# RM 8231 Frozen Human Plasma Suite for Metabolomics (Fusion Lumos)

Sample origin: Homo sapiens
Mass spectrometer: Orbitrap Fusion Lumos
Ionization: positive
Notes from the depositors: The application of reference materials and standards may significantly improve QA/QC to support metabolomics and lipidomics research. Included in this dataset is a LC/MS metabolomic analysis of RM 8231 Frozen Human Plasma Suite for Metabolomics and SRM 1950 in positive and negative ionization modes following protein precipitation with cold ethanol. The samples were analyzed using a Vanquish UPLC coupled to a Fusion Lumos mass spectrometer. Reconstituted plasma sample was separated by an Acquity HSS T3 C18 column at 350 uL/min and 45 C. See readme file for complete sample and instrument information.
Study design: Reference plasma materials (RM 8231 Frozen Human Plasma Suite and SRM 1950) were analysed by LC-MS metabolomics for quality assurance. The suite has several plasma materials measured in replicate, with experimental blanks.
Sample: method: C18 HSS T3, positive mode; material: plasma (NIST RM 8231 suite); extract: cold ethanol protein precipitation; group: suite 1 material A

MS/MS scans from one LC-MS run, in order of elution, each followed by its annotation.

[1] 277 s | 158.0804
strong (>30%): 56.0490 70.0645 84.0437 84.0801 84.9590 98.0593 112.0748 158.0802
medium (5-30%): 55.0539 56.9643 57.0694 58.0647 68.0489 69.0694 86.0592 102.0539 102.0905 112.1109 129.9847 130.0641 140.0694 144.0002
Ion formula probably C7H12NO3+.
Peak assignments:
  55.0539: C4H7+
  56.0490: C3H6N+
  57.0694: C4H9+
  58.0647: C3H8N+
  68.0489: C4H6N+ (loss of C3H6O3)
  69.0694: C5H9+ (loss of C2H3NO3)
  70.0645: C4H8N+ (loss of C3H4O3)
  84.0437: C4H6NO+ (loss of C3H6O2)
  84.0801: C5H10N+ (loss of C2H2O3)
  86.0592: C4H8NO+ (loss of C3H4O2)
  98.0593: C5H8NO+ (loss of C2H4O2)
  102.0539: C4H8NO2+ (loss of C3H4O)
  102.0905: C5H12NO+ (loss of C2O2)
  112.0748: C6H10NO+ (loss of CH2O2)
  140.0694: C7H10NO2+ (loss of H2O)
  158.0802: C7H12NO3+ (precursor)
Ranked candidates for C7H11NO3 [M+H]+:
  N-acetylproline, CC(=O)N1CCCC1C(=O)O: 0.21
  other: 0.79

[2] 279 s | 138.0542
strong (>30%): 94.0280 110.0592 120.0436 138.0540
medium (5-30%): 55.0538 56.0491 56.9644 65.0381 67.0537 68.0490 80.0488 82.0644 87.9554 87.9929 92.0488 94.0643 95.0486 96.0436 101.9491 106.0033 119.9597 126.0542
Composition C7H8NO2+; not identified further.
Peak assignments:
  55.0538: C4H7+ (loss of C3HNO2)
  56.0491: C3H6N+ (loss of C4H2O2)
  65.0381: C5H5+ (loss of C2H3NO2)
  67.0537: C5H7+ (loss of C2HNO2)
  68.0490: C4H6N+ (loss of C3H2O2)
  80.0488: C5H6N+ (loss of C2H2O2)
  82.0644: C5H8N+ (loss of C2O2)
  92.0488: C6H6N+ (loss of CH2O2)
  94.0280: C5H4NO+ (loss of C2H4O)
  94.0643: C6H8N+ (loss of CO2)
  95.0486: C6H7O+ (loss of HNCO)
  96.0436: C5H6NO+ (loss of C2H2O)
  110.0592: C6H8NO+ (loss of CO)
  120.0436: C7H6NO+ (loss of H2O)
  138.0540: C7H8NO2+ (precursor)

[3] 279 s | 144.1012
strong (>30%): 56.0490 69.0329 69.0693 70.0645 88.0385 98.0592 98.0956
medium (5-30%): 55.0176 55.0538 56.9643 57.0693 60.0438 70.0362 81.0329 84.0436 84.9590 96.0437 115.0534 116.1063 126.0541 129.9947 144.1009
Composition C7H14NO2+; not identified further.
Peak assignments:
  55.0176: C3H3O+ (loss of C4H11NO)
  55.0538: C4H7+ (loss of C3H7NO2)
  56.0490: C3H6N+ (loss of C4H8O2)
  57.0693: C4H9+ (loss of C3H5NO2)
  60.0438: C2H6NO+ (loss of C5H8O)
  69.0329: C4H5O+ (loss of C3H9NO)
  69.0693: C5H9+ (loss of C2H5NO2)
  70.0645: C4H8N+ (loss of C3H6O2)
  81.0329: C5H5O+ (loss of C2H9NO)
  84.0436: C4H6NO+ (loss of C3H8O)
  88.0385: C3H6NO2+ (loss of C4H8)
  96.0437: C5H6NO+ (loss of C2H8O)
  98.0592: C5H8NO+ (loss of C2H6O)
  98.0956: C6H12N+ (loss of CH2O2)
  116.1063: C6H14NO+ (loss of CO)
  144.1009: C7H14NO2+ (precursor)

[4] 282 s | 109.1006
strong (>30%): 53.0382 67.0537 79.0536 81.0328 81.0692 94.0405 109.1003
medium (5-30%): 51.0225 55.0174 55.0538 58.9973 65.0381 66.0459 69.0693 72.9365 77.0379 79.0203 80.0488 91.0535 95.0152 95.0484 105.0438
Composition C8H13+; not identified further.
Peak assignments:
  51.0225: C4H3+ (loss of C4H10)
  53.0382: C4H5+ (loss of C4H8)
  55.0538: C4H7+ (loss of C4H6)
  65.0381: C5H5+ (loss of C3H8)
  67.0537: C5H7+ (loss of C3H6)
  69.0693: C5H9+ (loss of C3H4)
  79.0536: C6H7+ (loss of C2H6)
  81.0692: C6H9+ (loss of C2H4)
  109.1003: C8H13+ (precursor)

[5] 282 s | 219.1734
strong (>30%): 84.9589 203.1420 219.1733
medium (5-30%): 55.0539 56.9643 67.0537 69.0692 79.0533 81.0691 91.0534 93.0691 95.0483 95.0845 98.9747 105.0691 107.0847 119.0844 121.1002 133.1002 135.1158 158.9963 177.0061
Composition C15H23O+; not identified further.
Peak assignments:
  55.0539: C4H7+
  67.0537: C5H7+
  69.0692: C5H9+
  79.0533: C6H7+
  81.0691: C6H9+
  91.0534: C7H7+
  93.0691: C7H9+
  95.0483: C6H7O+
  95.0845: C7H11+
  105.0691: C8H9+
  107.0847: C8H11+
  119.0844: C9H11+
  121.1002: C9H13+ (loss of C6H10O)
  133.1002: C10H13+ (loss of C5H10O)
  135.1158: C10H15+ (loss of C5H8O)
  203.1420: C14H19O+ (loss of CH4)
  219.1733: C15H23O+ (precursor)
Ranked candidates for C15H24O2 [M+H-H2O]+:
  3,5-Di-tert-butyl-4-hydroxybenzyl alcohol, CC(C)(C)c1cc(CO)cc(C(C)(C)C)c1O: 0.28
  other: 0.72

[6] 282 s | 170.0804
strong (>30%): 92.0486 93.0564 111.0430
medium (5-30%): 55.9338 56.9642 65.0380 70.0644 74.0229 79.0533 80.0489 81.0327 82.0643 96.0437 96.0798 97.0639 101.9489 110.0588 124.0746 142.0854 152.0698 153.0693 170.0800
Composition C8H12NO3+; not identified further.
Peak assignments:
  65.0380: C5H5+
  70.0644: C4H8N+
  74.0229: C2H4NO2+ (loss of C6H8O)
  79.0533: C6H7+ (loss of C2H5NO3)
  80.0489: C5H6N+ (loss of C3H6O3)
  81.0327: C5H5O+ (loss of C3H7NO2)
  82.0643: C5H8N+ (loss of C3H4O3)
  92.0486: C6H6N+ (loss of C2H6O3)
  93.0564: C6H7N+•
  96.0437: C5H6NO+ (loss of C3H6O2)
  96.0798: C6H10N+ (loss of C2H2O3)
  97.0639: C6H9O+ (loss of C2H3NO2)
  110.0588: C6H8NO+ (loss of C2H4O2)
  111.0430: C6H7O2+ (loss of C2H5NO)
  124.0746: C7H10NO+ (loss of CH2O2)
  142.0854: C7H12NO2+ (loss of CO)
  152.0698: C8H10NO2+ (loss of H2O)
  170.0800: C8H12NO3+ (precursor)

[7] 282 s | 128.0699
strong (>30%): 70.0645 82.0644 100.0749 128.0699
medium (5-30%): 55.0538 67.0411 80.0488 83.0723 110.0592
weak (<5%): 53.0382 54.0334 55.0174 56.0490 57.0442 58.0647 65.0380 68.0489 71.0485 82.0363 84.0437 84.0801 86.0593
Composition C6H10NO2+; not identified further.
Peak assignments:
  53.0382: C4H5+ (loss of C2H5NO2)
  55.0538: C4H7+ (loss of C2H3NO2)
  56.0490: C3H6N+ (loss of C3H4O2)
  68.0489: C4H6N+ (loss of C2H4O2)
  70.0645: C4H8N+ (loss of C2H2O2)
  80.0488: C5H6N+ (loss of CH4O2)
  82.0644: C5H8N+ (loss of CH2O2)
  86.0593: C4H8NO+ (loss of C2H2O)
  100.0749: C5H10NO+ (loss of CO)
  110.0592: C6H8NO+ (loss of H2O)
  128.0699: C6H10NO2+ (precursor)

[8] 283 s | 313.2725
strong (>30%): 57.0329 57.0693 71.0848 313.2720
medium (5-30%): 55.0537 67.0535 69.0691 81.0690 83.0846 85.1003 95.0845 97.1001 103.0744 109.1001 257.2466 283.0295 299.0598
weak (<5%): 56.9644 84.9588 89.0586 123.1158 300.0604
Lipid MG 16:0 (C19H38O4, [M+H-H2O]+); chains and positions are not fixed.
Peak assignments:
  55.0537: C4H7+
  57.0329: C3H5O+
  57.0693: C4H9+
  67.0535: C5H7+
  69.0691: C5H9+
  71.0848: C5H11+
  81.0690: C6H9+
  83.0846: C6H11+
  85.1003: C6H13+
  95.0845: C7H11+
  97.1001: C7H13+
  103.0744: C5H11O2+
  109.1001: C8H13+
  313.2720: C19H37O3+ (precursor)

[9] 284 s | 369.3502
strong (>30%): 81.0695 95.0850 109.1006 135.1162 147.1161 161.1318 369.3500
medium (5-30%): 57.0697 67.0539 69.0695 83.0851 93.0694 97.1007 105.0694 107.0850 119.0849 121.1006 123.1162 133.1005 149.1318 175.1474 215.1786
Composition C27H45+; not identified further.
Peak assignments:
  57.0697: C4H9+
  67.0539: C5H7+
  69.0695: C5H9+
  81.0695: C6H9+
  83.0851: C6H11+
  93.0694: C7H9+
  95.0850: C7H11+
  97.1007: C7H13+
  105.0694: C8H9+
  107.0850: C8H11+
  109.1006: C8H13+
  119.0849: C9H11+
  121.1006: C9H13+
  123.1162: C9H15+
  133.1005: C10H13+
  135.1162: C10H15+
  147.1161: C11H15+
  149.1318: C11H17+
  161.1318: C12H17+
  175.1474: C13H19+
  215.1786: C16H23+
  369.3500: C27H45+ (precursor)
Ranked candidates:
  Cholestan-3-One, CC(C)CCCC(C)C1CCC2C3CCC4CC(=O)CCC4(C)C3CCC12C as [M+H-H2O]+: 0.18
  5-beta-cholestan-3-beta,6-beta-diol, CC(C)CCCC(C)C1CCC2C3CC(O)C4CC(O)CCC4(C)C3CCC12C as [M+H-2H2O]+: 0.07
  5beta-cholestane-3alpha,7alpha-diol, CC(C)CCCC(C)C1CCC2C3C(O)CC4CC(O)CCC4(C)C3CCC12C as [M+H-2H2O]+: 0.06
  5alpha-Hydroxycholesterol, CC(C)CCCC(C)C1CCC2C3CCC4(O)CC(O)CCC4(C)C3CCC12C as [M+H-2H2O]+: 0.06
  CC(C)CCCC(C)C1CCC2C3CCC4CC(O)CC(O)C4(C)C3CCC12C as [M+H-2H2O]+: 0.05
  other: 0.58

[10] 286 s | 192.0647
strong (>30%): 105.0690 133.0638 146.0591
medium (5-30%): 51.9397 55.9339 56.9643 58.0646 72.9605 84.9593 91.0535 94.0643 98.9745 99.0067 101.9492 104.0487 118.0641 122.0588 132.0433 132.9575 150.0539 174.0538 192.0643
Composition C10H10NO3+; not identified further.
Peak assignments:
  91.0535: C7H7+
  94.0643: C6H8N+ (loss of C4H2O3)
  99.0067: C4H3O3+ (loss of C6H7N)
  104.0487: C7H6N+ (loss of C3H4O3)
  105.0690: C8H9+ (loss of C2HNO3)
  118.0641: C8H8N+ (loss of C2H2O3)
  122.0588: C7H8NO+ (loss of C3H2O2)
  132.0433: C8H6NO+ (loss of C2H4O2)
  133.0638: C9H9O+ (loss of CHNO2)
  146.0591: C9H8NO+ (loss of CH2O2)
  150.0539: C8H8NO2+ (loss of C2H2O)
  174.0538: C10H8NO2+ (loss of H2O)
  192.0643: C10H10NO3+ (precursor)

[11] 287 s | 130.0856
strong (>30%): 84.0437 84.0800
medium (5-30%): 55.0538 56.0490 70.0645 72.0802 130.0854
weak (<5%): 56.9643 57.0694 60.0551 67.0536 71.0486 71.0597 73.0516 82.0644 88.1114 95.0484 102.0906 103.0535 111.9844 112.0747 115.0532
Composition C6H12NO2+; not identified further.
Peak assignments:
  55.0538: C4H7+ (loss of C2H5NO2)
  56.0490: C3H6N+ (loss of C3H6O2)
  70.0645: C4H8N+ (loss of C2H4O2)
  72.0802: C4H10N+ (loss of C2H2O2)
  84.0437: C4H6NO+ (loss of C2H6O)
  84.0800: C5H10N+ (loss of CH2O2)
  130.0854: C6H12NO2+ (precursor)

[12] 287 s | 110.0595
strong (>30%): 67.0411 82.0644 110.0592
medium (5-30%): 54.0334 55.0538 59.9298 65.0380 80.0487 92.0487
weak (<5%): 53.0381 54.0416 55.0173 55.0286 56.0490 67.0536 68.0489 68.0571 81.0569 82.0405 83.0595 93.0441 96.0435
Composition C6H8NO+; not identified further.
Peak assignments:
  53.0381: C4H5+ (loss of C2H3NO)
  54.0334: C3H4N+ (loss of C3H4O)
  55.0173: C3H3O+ (loss of C3H5N)
  55.0538: C4H7+ (loss of C2HNO)
  56.0490: C3H6N+ (loss of C3H2O)
  65.0380: C5H5+ (loss of CH3NO)
  67.0536: C5H7+ (loss of HNCO)
  68.0489: C4H6N+ (loss of C2H2O)
  80.0487: C5H6N+ (loss of CH2O)
  82.0644: C5H8N+ (loss of CO)
  92.0487: C6H6N+ (loss of H2O)
  96.0435: C5H6NO+ (loss of CH2)
  110.0592: C6H8NO+ (precursor)

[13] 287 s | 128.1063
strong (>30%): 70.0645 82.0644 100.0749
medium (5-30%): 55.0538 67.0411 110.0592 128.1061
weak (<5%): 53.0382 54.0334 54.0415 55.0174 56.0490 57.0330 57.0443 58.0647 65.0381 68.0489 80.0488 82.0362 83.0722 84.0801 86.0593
Composition C7H14NO+; not identified further.
Peak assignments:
  53.0382: C4H5+ (loss of C3H9NO)
  55.0538: C4H7+ (loss of C3H7NO)
  68.0489: C4H6N+ (loss of C3H8O)
  70.0645: C4H8N+ (loss of C3H6O)
  80.0488: C5H6N+ (loss of C2H8O)
  82.0644: C5H8N+ (loss of C2H6O)
  100.0749: C5H10NO+ (loss of C2H4)
  128.1061: C7H14NO+ (precursor)

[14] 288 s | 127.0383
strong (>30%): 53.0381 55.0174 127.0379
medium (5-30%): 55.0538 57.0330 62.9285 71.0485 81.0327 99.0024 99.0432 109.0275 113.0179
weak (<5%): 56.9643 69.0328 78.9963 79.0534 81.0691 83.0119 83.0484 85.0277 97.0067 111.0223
Composition C6H7O3+; not identified further.
Peak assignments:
  53.0381: C4H5+ (loss of C2H2O3)
  55.0174: C3H3O+ (loss of C3H4O2)
  55.0538: C4H7+ (loss of C2O3)
  57.0330: C3H5O+ (loss of C3H2O2)
  69.0328: C4H5O+ (loss of C2H2O2)
  71.0485: C4H7O+ (loss of C2O2)
  81.0327: C5H5O+ (loss of CH2O2)
  83.0119: C4H3O2+ (loss of C2H4O)
  83.0484: C5H7O+ (loss of CO2)
  85.0277: C4H5O2+ (loss of C2H2O)
  99.0432: C5H7O2+ (loss of CO)
  109.0275: C6H5O2+ (loss of H2O)
  127.0379: C6H7O3+ (precursor)

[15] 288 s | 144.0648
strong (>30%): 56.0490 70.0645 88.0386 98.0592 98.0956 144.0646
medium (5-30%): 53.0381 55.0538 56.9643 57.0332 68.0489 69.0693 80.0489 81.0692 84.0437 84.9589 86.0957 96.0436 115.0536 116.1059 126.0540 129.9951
Composition C6H10NO3+; not identified further.
Peak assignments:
  53.0381: C4H5+ (loss of C2H5NO3)
  55.0538: C4H7+ (loss of C2H3NO3)
  56.0490: C3H6N+ (loss of C3H4O3)
  57.0332: C3H5O+ (loss of C3H5NO2)
  68.0489: C4H6N+ (loss of C2H4O3)
  69.0693: C5H9+ (loss of CHNO3)
  70.0645: C4H8N+ (loss of C2H2O3)
  80.0489: C5H6N+ (loss of CH2O2 + H2O)
  84.0437: C4H6NO+ (loss of C2H4O2)
  88.0386: C3H6NO2+ (loss of C3H4O)
  96.0436: C5H6NO+ (loss of CH4O2)
  98.0592: C5H8NO+ (loss of CH2O2)
  126.0540: C6H8NO2+ (loss of H2O)
  144.0646: C6H10NO3+ (precursor)

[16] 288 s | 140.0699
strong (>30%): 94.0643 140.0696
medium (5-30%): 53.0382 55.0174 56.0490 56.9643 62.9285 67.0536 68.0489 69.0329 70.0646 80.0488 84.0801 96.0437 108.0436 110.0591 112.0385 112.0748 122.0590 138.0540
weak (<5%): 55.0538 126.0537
Composition C7H10NO2+; not identified further.
Peak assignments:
  53.0382: C4H5+ (loss of C3H5NO2)
  55.0174: C3H3O+ (loss of C4H7NO)
  55.0538: C4H7+ (loss of C3H3NO2)
  56.0490: C3H6N+ (loss of C4H4O2)
  67.0536: C5H7+ (loss of C2H3NO2)
  68.0489: C4H6N+ (loss of C3H4O2)
  69.0329: C4H5O+ (loss of C3H5NO)
  70.0646: C4H8N+ (loss of C3H2O2)
  80.0488: C5H6N+ (loss of C2H4O2)
  84.0801: C5H10N+ (loss of C2O2)
  94.0643: C6H8N+ (loss of CH2O2)
  96.0437: C5H6NO+ (loss of C2H4O)
  108.0436: C6H6NO+ (loss of CH4O)
  110.0591: C6H8NO+ (loss of CH2O)
  112.0385: C5H6NO2+ (loss of C2H4)
  112.0748: C6H10NO+ (loss of CO)
  122.0590: C7H8NO+ (loss of H2O)
  126.0537: C6H8NO2+ (loss of CH2)
  140.0696: C7H10NO2+ (precursor)
Ranked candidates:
  deferiprone, Cc1c(O)c(=O)ccn1C as [M+H]+: 0.07
  5-(hydroxymethyl)-1-methylpyrrole-2-carbaldehyde, Cn1c(C=O)ccc1CO as [M+H]+: 0.06
  1,4-dimethylpyridin-1-ium-2,3-diol, Cc1cc[n+](C)c(O)c1O as [M+H]+: 0.03
  other: 0.84

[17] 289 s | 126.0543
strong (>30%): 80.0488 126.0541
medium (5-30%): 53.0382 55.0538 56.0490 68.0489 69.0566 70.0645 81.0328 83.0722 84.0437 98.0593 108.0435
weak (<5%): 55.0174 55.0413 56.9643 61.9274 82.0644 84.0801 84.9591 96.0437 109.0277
Composition C6H8NO2+; not identified further.
Peak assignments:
  53.0382: C4H5+ (loss of C2H3NO2)
  55.0538: C4H7+ (loss of C2HNO2)
  56.0490: C3H6N+ (loss of C3H2O2)
  68.0489: C4H6N+ (loss of C2H2O2)
  70.0645: C4H8N+ (loss of C2O2)
  80.0488: C5H6N+ (loss of CH2O2)
  81.0328: C5H5O+ (loss of CH3NO)
  82.0644: C5H8N+ (loss of CO2)
  84.0437: C4H6NO+ (loss of C2H2O)
  98.0593: C5H8NO+ (loss of CO)
  108.0435: C6H6NO+ (loss of H2O)
  126.0541: C6H8NO2+ (precursor)

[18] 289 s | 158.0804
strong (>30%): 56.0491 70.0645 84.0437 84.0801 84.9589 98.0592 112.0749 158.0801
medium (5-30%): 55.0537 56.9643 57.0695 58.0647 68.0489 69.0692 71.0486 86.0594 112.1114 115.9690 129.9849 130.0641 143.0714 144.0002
Ion formula probably C7H12NO3+.
Peak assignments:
  55.0537: C4H7+
  56.0491: C3H6N+
  57.0695: C4H9+
  58.0647: C3H8N+
  68.0489: C4H6N+ (loss of C3H6O3)
  69.0692: C5H9+ (loss of C2H3NO3)
  70.0645: C4H8N+ (loss of C3H4O3)
  71.0486: C4H7O+ (loss of C3H5NO2)
  84.0437: C4H6NO+ (loss of C3H6O2)
  84.0801: C5H10N+ (loss of C2H2O3)
  86.0594: C4H8NO+ (loss of C3H4O2)
  98.0592: C5H8NO+ (loss of C2H4O2)
  112.0749: C6H10NO+ (loss of CH2O2)
  158.0801: C7H12NO3+ (precursor)
Ranked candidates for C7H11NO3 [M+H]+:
  N-acetylproline, CC(=O)N1CCCC1C(=O)O: 0.21
  other: 0.79

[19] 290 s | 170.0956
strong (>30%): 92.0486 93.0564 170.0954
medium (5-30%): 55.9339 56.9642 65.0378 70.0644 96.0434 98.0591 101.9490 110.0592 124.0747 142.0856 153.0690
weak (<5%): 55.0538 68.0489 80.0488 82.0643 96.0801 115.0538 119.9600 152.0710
Composition C12H12N+; not identified further.
Peak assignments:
  55.0538: C4H7+
  65.0378: C5H5+
  68.0489: C4H6N+
  70.0644: C4H8N+
  80.0488: C5H6N+ (loss of C7H6)
  82.0643: C5H8N+ (loss of C7H4)
  92.0486: C6H6N+ (loss of C6H6)
  93.0564: C6H7N+•
  115.0538: C9H7+ (loss of C3H5N)
  153.0690: C12H9+ (loss of NH3)
  170.0954: C12H12N+ (precursor)

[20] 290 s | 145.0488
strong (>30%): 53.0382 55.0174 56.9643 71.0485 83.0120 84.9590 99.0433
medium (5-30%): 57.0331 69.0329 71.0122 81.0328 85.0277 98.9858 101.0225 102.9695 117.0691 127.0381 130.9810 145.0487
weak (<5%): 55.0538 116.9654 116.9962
Composition C6H9O4+; not identified further.
Peak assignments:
  53.0382: C4H5+ (loss of C2H4O4)
  55.0174: C3H3O+ (loss of C3H6O3)
  55.0538: C4H7+ (loss of C2H2O4)
  57.0331: C3H5O+ (loss of C3H4O3)
  69.0329: C4H5O+ (loss of C2H4O3)
  71.0122: C3H3O2+ (loss of C3H6O2)
  71.0485: C4H7O+ (loss of C2H2O3)
  81.0328: C5H5O+ (loss of CH2O2 + H2O)
  83.0120: C4H3O2+ (loss of C2H6O2)
  85.0277: C4H5O2+ (loss of C2H4O2)
  99.0433: C5H7O2+ (loss of CH2O2)
  101.0225: C4H5O3+ (loss of C2H4O)
  127.0381: C6H7O3+ (loss of H2O)
  145.0487: C6H9O4+ (precursor)
